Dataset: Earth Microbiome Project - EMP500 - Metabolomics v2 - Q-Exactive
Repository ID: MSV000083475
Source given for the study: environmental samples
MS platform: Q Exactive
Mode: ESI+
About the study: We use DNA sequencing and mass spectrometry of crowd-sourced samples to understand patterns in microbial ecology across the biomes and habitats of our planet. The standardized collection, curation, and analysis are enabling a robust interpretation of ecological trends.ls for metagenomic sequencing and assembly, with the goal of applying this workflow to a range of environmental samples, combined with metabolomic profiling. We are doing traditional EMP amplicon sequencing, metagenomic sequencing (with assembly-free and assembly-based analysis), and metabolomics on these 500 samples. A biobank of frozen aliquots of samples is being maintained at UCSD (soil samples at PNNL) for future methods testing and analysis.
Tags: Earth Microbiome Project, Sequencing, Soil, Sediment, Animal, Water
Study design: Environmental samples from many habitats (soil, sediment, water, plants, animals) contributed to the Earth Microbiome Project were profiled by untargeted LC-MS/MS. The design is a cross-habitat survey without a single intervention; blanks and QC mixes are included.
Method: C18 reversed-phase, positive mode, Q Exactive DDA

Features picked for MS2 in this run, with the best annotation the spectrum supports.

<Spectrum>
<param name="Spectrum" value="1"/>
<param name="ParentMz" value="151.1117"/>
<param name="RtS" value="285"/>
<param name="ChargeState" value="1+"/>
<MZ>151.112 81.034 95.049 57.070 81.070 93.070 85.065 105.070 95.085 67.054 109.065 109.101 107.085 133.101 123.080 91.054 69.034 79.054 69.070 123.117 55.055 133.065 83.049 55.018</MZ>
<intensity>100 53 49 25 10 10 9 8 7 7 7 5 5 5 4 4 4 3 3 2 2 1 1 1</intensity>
<assignment>"C10H15O+ (precursor)" "C5H5O+" "C6H7O+" "C4H9+" "C6H9+" "C7H9+" "C5H9O+" "C8H9+" "C7H11+" "C5H7+" "C7H9O+" "C8H13+" "C8H11+" "C10H13+" "C8H11O+" "C7H7+" "C4H5O+" "C6H7+" "C5H9+" "C9H15+" "" "" "" ""</assignment>
</Spectrum>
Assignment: Ion formula C10H15O+; adduct and structure open.

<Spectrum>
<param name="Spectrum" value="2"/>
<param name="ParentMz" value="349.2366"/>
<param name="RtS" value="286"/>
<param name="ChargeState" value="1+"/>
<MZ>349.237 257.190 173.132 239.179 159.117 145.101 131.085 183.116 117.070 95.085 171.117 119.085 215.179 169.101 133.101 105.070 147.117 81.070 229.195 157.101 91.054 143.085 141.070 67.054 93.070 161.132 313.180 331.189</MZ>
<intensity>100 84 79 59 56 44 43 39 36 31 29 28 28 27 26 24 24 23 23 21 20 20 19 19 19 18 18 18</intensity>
<assignment>"C21H33O4+ (precursor)" "C18H25O+" "C13H17+" "C18H23+" "C12H15+" "C11H13+" "C10H11+" "C14H15+" "C9H9+" "C7H11+" "C13H15+" "C9H11+" "C16H23+" "C13H13+" "C10H13+" "C8H9+" "C11H15+" "C6H9+" "C17H25+" "C12H13+" "C7H7+" "C11H11+" "C11H9+" "C5H7+" "C7H9+" "C12H17+" "" ""</assignment>
</Spectrum>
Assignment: Ion formula C21H33O4+; adduct and structure open.

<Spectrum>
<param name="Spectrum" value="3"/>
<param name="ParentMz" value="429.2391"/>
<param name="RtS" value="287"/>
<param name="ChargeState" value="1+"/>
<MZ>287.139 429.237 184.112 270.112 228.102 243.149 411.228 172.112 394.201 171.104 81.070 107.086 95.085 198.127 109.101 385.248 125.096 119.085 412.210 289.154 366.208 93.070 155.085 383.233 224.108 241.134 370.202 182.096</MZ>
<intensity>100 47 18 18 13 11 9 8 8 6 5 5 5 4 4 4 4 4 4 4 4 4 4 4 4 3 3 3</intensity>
<assignment>"C16H19N2O3+" "C24H33N2O5+ (precursor)" "C13H14N+" "C16H16NO3+" "C14H14NO2+" "C15H19N2O+" "C24H31N2O4+" "C12H14N+" "C24H28NO4+" "" "C6H9+" "C8H11+" "C7H11+" "C14H16N+" "C8H13+" "" "" "" "" "" "" "" "" "" "" "" "" ""</assignment>
</Spectrum>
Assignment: Ion formula C24H33N2O5+; adduct and structure open.

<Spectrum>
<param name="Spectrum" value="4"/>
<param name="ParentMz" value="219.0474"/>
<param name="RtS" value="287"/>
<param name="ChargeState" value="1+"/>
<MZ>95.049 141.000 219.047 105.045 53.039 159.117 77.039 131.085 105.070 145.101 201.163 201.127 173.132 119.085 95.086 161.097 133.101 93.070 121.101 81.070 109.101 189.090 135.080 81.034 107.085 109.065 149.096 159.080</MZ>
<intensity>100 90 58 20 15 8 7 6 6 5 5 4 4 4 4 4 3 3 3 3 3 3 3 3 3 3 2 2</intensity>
<assignment>"C6H7O+" "C6H5O2S+ (*S(=O)(=O)c1ccccc1)" "C12H11O2S+ (precursor)" "" "C4H5+" "" "C6H5+ phenyl" "C10H11+" "C8H9+" "" "" "" "" "" "" "" "" "" "" "" "" "" "" "" "" "" "" ""</assignment>
</Spectrum>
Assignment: [M+H]+ of C12H10O2S: Diphenylsulfone, O=S(=O)(c1ccccc1)c1ccccc1. Likely class: Benzene and substituted derivatives.
Candidates for C12H10O2S [M+H]+, with the chance of each: Diphenylsulfone, O=S(=O)(c1ccccc1)c1ccccc1 (0.92); not listed (0.08)

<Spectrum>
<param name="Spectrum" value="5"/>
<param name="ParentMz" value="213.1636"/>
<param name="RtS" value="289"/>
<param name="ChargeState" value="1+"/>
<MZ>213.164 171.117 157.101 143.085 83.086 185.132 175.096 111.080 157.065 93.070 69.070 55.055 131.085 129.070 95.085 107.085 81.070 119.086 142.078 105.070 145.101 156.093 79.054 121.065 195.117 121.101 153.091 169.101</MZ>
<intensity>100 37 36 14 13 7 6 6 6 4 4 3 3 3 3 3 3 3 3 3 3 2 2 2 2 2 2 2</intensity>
<assignment>"C16H21+ (precursor)" "C13H15+" "C12H13+" "C11H11+" "C6H11+" "C14H17+" "" "" "" "C7H9+" "C5H9+" "C4H7+" "C10H11+" "C10H9+" "C7H11+" "C8H11+" "C6H9+" "C9H11+" "" "C8H9+" "C11H13+" "" "C6H7+" "" "" "C9H13+" "" "C13H13+"</assignment>
</Spectrum>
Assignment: Ion formula C16H21+; adduct and structure open.

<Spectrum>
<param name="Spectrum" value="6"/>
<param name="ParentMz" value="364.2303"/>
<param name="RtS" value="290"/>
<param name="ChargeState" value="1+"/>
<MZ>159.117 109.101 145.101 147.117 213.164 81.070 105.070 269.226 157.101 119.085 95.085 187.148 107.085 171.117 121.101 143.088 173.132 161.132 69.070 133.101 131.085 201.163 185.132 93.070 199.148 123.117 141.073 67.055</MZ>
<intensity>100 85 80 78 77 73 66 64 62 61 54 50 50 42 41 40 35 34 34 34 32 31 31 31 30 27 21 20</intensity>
<assignment>"C12H15+" "C8H13+" "C11H13+" "C11H15+" "C16H21+" "C6H9+" "C8H9+" "C20H29+" "C12H13+" "C9H11+" "C7H11+" "C14H19+" "C8H11+" "C13H15+" "C9H13+" "C8H15S+" "C13H17+" "C12H17+" "C5H9+" "C10H13+" "C10H11+" "C15H21+" "C14H17+" "C7H9+" "C15H19+" "C9H15+" "C8H13S+" "C5H7+"</assignment>
</Spectrum>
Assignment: Formula only (level 4): C21H33NO2S, [M+H]+.

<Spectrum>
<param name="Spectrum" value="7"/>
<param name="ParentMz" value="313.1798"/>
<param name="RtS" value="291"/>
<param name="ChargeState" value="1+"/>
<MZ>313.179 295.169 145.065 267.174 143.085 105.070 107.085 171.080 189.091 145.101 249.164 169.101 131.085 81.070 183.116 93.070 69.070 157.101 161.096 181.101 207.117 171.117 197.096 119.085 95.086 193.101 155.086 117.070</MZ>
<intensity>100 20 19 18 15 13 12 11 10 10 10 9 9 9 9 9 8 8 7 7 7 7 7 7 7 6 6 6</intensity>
<assignment>"C20H25O3+ (precursor)" "C20H23O2+" "C10H9O+" "C19H23O+" "C11H11+" "C8H9+" "C8H11+" "C12H11O+" "C12H13O2+" "C11H13+" "C19H21+" "C13H13+" "C10H11+" "C6H9+" "C14H15+" "C7H9+" "C5H9+" "C12H13+" "C11H13O+" "C14H13+" "C16H15+" "C13H15+" "C14H13O+" "C9H11+" "C7H11+" "C15H13+" "C12H11+" "C9H9+"</assignment>
</Spectrum>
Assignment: Ion formula C20H25O3+; adduct and structure open.

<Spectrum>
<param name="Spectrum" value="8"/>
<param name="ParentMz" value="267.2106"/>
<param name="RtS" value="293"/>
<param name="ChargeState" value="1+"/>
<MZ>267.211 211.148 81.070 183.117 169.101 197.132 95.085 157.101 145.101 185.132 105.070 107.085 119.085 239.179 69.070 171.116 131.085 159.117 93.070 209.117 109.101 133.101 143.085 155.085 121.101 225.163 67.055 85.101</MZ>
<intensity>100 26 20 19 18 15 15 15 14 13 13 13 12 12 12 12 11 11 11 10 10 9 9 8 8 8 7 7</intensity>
<assignment>"C20H27+ (precursor)" "C16H19+" "C6H9+" "C14H15+" "C13H13+" "C15H17+" "C7H11+" "C12H13+" "C11H13+" "C14H17+" "C8H9+" "C8H11+" "C9H11+" "C18H23+" "C5H9+" "C13H15+" "C10H11+" "C12H15+" "C7H9+" "" "C8H13+" "C10H13+" "C11H11+" "C12H11+" "C9H13+" "C17H21+" "C5H7+" "C6H13+"</assignment>
</Spectrum>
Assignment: Ion formula C20H27+; adduct and structure open.

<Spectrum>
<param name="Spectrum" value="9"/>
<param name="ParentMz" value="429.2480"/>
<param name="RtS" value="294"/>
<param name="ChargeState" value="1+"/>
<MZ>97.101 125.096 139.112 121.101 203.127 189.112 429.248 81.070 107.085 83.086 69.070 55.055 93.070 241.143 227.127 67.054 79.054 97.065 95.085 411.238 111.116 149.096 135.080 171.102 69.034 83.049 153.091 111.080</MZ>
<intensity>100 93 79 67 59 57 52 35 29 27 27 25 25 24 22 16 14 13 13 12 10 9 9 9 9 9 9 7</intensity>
<assignment>"C7H13+" "C8H13O+" "C9H15O+" "C9H13+" "C10H19O4+" "C9H17O4+" "C22H37O8+ (precursor)" "C6H9+" "C8H11+" "C6H11+" "C5H9+" "C4H7+" "C7H9+" "C13H21O4+" "C12H19O4+" "C5H7+" "C6H7+" "C6H9O+" "C7H11+" "C22H35O7+" "C8H15+" "C10H13O+" "C9H11O+" "C9H15O3+" "C4H5O+" "C5H7O+" "C9H13O2+" "C7H11O+"</assignment>
</Spectrum>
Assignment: Ion formula C22H37O8+; adduct and structure open.

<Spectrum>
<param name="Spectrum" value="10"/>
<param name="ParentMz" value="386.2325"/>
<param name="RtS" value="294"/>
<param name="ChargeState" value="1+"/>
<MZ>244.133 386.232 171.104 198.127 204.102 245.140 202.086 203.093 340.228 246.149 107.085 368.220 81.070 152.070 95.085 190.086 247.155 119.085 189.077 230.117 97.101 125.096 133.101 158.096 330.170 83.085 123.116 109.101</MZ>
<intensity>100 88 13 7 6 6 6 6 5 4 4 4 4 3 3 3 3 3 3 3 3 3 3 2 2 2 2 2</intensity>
<assignment>"C15H18NO2+" "C23H32NO4+ (precursor)" "C12H13N+•" "C14H16N+" "C12H14NO2+" "" "C12H12NO2+" "" "" "C15H20NO2+" "C8H11+" "" "" "" "" "" "" "" "" "" "" "" "" "" "" "" "" ""</assignment>
</Spectrum>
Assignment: Ion formula C23H32NO4+; adduct and structure open.

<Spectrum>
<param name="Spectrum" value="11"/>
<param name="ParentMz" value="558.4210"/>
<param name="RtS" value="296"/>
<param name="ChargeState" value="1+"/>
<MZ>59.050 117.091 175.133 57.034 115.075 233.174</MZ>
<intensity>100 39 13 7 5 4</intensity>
<assignment>"C3H7O+" "C6H13O2+" "C9H19O3+" "C3H5O+" "C6H11O2+" "C12H25O4+"</assignment>
</Spectrum>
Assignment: [M+NH4]+ of C27H56O10: PPG (9), CC(O)COC(C)COC(C)COC(C)COC(C)COC(C)COC(C)COC(C)COC(C)CO. Likely class: Organooxygen compounds.
Candidates for C27H56O10 [M+NH4]+, with the chance of each: PPG (9), CC(O)COC(C)COC(C)COC(C)COC(C)COC(C)COC(C)COC(C)COC(C)CO (0.97); not listed (0.03)

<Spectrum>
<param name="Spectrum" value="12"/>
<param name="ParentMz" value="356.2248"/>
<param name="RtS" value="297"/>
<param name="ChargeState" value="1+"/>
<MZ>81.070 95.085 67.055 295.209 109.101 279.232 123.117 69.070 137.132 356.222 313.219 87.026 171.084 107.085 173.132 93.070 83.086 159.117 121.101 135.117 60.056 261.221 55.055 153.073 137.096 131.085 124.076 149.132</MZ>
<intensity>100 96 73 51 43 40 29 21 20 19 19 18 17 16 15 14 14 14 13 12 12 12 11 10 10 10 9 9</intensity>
<assignment>"C6H9+" "C7H11+" "C5H7+" "C18H31OS+" "C8H13+" "C18H31O2+" "C9H15+" "C5H9+" "C10H17+" "C19H34NO3S+ (precursor)" "C18H33O2S+" "C4H7S+" "C9H15OS+" "C8H11+" "C13H17+" "C7H9+" "C6H11+" "C12H15+" "C9H13+" "C10H15+" "" "C18H29O+" "C4H7+" "C9H13S+" "C9H13O+" "C10H11+" "C7H10NO+" "C11H17+"</assignment>
</Spectrum>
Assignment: Ion formula C19H34NO3S+; adduct and structure open.

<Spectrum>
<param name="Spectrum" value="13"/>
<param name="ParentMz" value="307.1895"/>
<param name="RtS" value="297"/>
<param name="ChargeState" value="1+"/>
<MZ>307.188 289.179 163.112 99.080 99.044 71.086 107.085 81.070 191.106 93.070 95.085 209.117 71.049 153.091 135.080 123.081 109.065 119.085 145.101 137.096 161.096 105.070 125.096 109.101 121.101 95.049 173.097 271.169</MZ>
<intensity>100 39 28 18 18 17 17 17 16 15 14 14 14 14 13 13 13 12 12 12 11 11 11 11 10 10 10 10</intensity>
<assignment>"C18H27O4+ (precursor)" "C18H25O3+" "C11H15O+" "C6H11O+" "C5H7O2+" "C5H11+" "C8H11+" "C6H9+" "C12H15O2+" "C7H9+" "C7H11+" "C12H17O3+" "C4H7O+" "C9H13O2+" "C9H11O+" "C8H11O+" "C7H9O+" "C9H11+" "C11H13+" "C9H13O+" "C11H13O+" "C8H9+" "C8H13O+" "C8H13+" "C9H13+" "C6H7O+" "C12H13O+" "C18H23O2+"</assignment>
</Spectrum>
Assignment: Ion formula C18H27O4+; adduct and structure open.

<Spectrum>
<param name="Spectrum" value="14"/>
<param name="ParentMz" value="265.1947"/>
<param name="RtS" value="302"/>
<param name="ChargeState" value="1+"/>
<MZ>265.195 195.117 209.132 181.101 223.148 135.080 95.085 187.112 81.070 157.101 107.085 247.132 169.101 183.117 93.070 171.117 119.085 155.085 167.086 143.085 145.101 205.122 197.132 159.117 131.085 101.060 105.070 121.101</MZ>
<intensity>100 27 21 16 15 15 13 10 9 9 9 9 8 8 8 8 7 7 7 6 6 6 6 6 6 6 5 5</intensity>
<assignment>"C20H25+ (precursor)" "C15H15+" "C16H17+" "C14H13+" "C17H19+" "" "C7H11+" "" "C6H9+" "C12H13+" "C8H11+" "" "C13H13+" "C14H15+" "C7H9+" "C13H15+" "C9H11+" "C12H11+" "C13H11+" "C11H11+" "C11H13+" "" "C15H17+" "C12H15+" "C10H11+" "" "C8H9+" "C9H13+"</assignment>
</Spectrum>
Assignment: Ion formula C20H25+; adduct and structure open.

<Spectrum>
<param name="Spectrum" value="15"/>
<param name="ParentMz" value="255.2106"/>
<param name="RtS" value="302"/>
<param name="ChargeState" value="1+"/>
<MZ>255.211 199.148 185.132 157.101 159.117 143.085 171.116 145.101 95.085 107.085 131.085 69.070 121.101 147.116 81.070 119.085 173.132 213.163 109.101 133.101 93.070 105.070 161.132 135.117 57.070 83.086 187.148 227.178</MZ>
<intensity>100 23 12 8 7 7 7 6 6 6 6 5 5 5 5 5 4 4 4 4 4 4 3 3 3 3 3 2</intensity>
<assignment>"C19H27+ (precursor)" "C15H19+" "C14H17+" "C12H13+" "C12H15+" "C11H11+" "C13H15+" "C11H13+" "C7H11+" "C8H11+" "C10H11+" "C5H9+" "C9H13+" "C11H15+" "C6H9+" "C9H11+" "C13H17+" "C16H21+" "C8H13+" "C10H13+" "C7H9+" "C8H9+" "C12H17+" "C10H15+" "C4H9+" "C6H11+" "C14H19+" "C17H23+"</assignment>
</Spectrum>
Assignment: Ion formula C19H27+; adduct and structure open.

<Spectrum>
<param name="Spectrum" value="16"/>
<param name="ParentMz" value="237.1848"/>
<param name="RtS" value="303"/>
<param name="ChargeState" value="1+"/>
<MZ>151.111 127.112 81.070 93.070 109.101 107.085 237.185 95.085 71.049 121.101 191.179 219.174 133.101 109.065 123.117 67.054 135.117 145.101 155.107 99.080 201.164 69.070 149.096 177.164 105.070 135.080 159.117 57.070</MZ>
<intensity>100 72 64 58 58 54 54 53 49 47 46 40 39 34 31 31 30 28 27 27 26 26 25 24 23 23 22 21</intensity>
<assignment>"C10H15O+" "C8H15O+" "C6H9+" "C7H9+" "C8H13+" "C8H11+" "C15H25O2+ (precursor)" "C7H11+" "C4H7O+" "C9H13+" "C14H23+" "C15H23O+" "C10H13+" "C7H9O+" "C9H15+" "C5H7+" "C10H15+" "" "C9H15O2+" "C6H11O+" "C15H21+" "C5H9+" "C10H13O+" "C13H21+" "C8H9+" "C9H11O+" "C12H15+" "C4H9+"</assignment>
</Spectrum>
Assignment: Ion formula C15H25O2+; adduct and structure open.

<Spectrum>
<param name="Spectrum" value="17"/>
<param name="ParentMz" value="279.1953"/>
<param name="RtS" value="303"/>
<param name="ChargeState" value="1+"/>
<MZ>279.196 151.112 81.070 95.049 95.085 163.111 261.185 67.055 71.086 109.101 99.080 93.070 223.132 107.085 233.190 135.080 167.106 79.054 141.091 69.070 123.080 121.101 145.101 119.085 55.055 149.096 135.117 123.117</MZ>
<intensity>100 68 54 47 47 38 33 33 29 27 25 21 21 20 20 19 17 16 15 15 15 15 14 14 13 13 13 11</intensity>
<assignment>"C17H27O3+ (precursor)" "C10H15O+" "C6H9+" "C6H7O+" "C7H11+" "C11H15O+" "C17H25O2+" "C5H7+" "C5H11+" "C8H13+" "C6H11O+" "C7H9+" "C13H19O3+" "C8H11+" "" "C9H11O+" "" "C6H7+" "" "C5H9+" "C8H11O+" "C9H13+" "C11H13+" "C9H11+" "C4H7+" "C10H13O+" "C10H15+" ""</assignment>
</Spectrum>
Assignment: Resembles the [M+H-H2O]+ spectrum of FA 18:3;O2 (m/z 293.2111); the precursor differs by -CH2. That gives C17H27O3+. The link is tentative.

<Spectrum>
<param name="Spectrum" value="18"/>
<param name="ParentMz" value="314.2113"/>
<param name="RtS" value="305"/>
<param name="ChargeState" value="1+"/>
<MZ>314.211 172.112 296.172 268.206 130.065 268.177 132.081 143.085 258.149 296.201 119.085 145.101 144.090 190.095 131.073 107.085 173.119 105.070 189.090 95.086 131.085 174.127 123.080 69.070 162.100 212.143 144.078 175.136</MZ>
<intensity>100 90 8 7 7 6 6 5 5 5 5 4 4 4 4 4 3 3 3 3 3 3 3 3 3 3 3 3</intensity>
<assignment>"C20H28NO2+ (precursor)" "C12H14N+" "" "C19H26N+" "C9H8N+" "" "C9H10N+" "C11H11+" "C16H20NO2+" "C20H26NO+" "C9H11+" "C11H13+" "" "" "" "C8H11+" "" "" "" "" "" "" "" "" "" "" "" ""</assignment>
</Spectrum>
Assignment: Ion formula C20H28NO2+; adduct and structure open.

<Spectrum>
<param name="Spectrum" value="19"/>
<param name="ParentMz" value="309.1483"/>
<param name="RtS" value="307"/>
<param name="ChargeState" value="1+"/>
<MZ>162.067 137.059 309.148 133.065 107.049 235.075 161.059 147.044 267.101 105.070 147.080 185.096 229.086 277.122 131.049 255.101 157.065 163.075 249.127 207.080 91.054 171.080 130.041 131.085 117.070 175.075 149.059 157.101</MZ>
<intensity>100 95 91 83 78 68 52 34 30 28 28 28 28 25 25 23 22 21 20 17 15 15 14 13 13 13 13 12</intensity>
<assignment>"C10H10O2+•" "C8H9O2+" "C20H21O3+ (precursor)" "C9H9O+" "C7H7O+" "C16H11O2+" "C10H9O2+" "C9H7O2+" "C17H15O3+" "C8H9+" "C10H11O+" "C13H13O+" "C14H13O3+" "C19H17O2+" "C9H7O+" "C16H15O3+" "C11H9O+" "C10H11O2+" "C18H17O+" "C15H11O+" "C7H7+" "C12H11O+" "C9H6O+•" "C10H11+" "C9H9+" "C11H11O2+" "C9H9O2+" "C12H13+"</assignment>
</Spectrum>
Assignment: Ion formula C20H21O3+; adduct and structure open.

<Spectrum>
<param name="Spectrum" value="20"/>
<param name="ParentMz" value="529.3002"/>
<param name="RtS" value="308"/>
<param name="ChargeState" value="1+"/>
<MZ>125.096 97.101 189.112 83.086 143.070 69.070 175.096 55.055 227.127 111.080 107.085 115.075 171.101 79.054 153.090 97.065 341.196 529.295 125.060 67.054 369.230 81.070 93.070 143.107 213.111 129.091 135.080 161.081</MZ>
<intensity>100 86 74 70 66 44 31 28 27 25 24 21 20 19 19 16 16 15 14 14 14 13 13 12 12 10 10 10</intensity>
<assignment>"C8H13O+" "C7H13+" "C9H17O4+" "C6H11+" "C7H11O3+" "C5H9+" "C8H15O4+" "C4H7+" "C12H19O4+" "C7H11O+" "C8H11+" "C6H11O2+" "C9H15O3+" "C6H7+" "C9H13O2+" "C6H9O+" "C18H29O6+" "C27H45O10+ (precursor)" "C7H9O2+" "C5H7+" "" "C6H9+" "C7H9+" "C8H15O2+" "C11H17O4+" "C7H13O2+" "C9H11O+" "C7H13O4+"</assignment>
</Spectrum>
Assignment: Tentative composition C27H45O10+. Another ion of the same compound would help confirm this.

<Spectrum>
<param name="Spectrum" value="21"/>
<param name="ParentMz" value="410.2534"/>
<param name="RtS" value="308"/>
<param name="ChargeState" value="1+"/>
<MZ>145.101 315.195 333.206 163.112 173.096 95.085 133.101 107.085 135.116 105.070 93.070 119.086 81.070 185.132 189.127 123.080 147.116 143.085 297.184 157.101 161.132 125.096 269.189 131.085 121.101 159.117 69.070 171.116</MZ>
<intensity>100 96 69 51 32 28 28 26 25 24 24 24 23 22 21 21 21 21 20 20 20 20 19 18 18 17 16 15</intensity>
<assignment>"C11H13+" "C20H27O3+" "C20H29O4+" "C11H15O+" "C12H13O+" "C7H11+" "C10H13+" "C8H11+" "C10H15+" "C8H9+" "C7H9+" "C9H11+" "C6H9+" "C14H17+" "C13H17O+" "C8H11O+" "C11H15+" "C11H11+" "C20H25O2+" "C12H13+" "C12H17+" "C8H13O+" "" "C10H11+" "C9H13+" "C12H15+" "C5H9+" "C13H15+"</assignment>
</Spectrum>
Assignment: Ion formula C22H36NO6+; adduct and structure open.

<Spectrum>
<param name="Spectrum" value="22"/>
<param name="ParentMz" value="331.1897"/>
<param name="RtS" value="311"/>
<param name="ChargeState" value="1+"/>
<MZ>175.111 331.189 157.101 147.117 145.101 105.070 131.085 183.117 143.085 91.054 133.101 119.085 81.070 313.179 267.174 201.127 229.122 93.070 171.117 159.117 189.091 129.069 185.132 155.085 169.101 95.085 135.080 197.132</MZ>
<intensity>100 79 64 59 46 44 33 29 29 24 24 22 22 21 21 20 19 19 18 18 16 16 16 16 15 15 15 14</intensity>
<assignment>"C12H15O+" "C20H27O4+ (precursor)" "C12H13+" "C11H15+" "C11H13+" "C8H9+" "C10H11+" "C14H15+" "C11H11+" "C7H7+" "C10H13+" "C9H11+" "C6H9+" "C20H25O3+" "C19H23O+" "C14H17O+" "C15H17O2+" "C7H9+" "C13H15+" "C12H15+" "C12H13O2+" "C10H9+" "C14H17+" "C12H11+" "C13H13+" "" "C9H11O+" "C15H17+"</assignment>
</Spectrum>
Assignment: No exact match. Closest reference: 7-hydroxy-1,4a-dimethyl-9-oxo-7-propan-2-yl-2,3,4,4b,5,6,10,10a-octahydrophenanthrene-1-carboxylic acid, CC(C)C1(O)C=C2C(=O)CC3C(C)(C(=O)O)CCCC3(C)C2CC1 ([M+H-H2O]+ 317.2111), shifted by +13.9793 (+O -H2). Ion formula C20H27O4+. The formula is firmer than the structure.
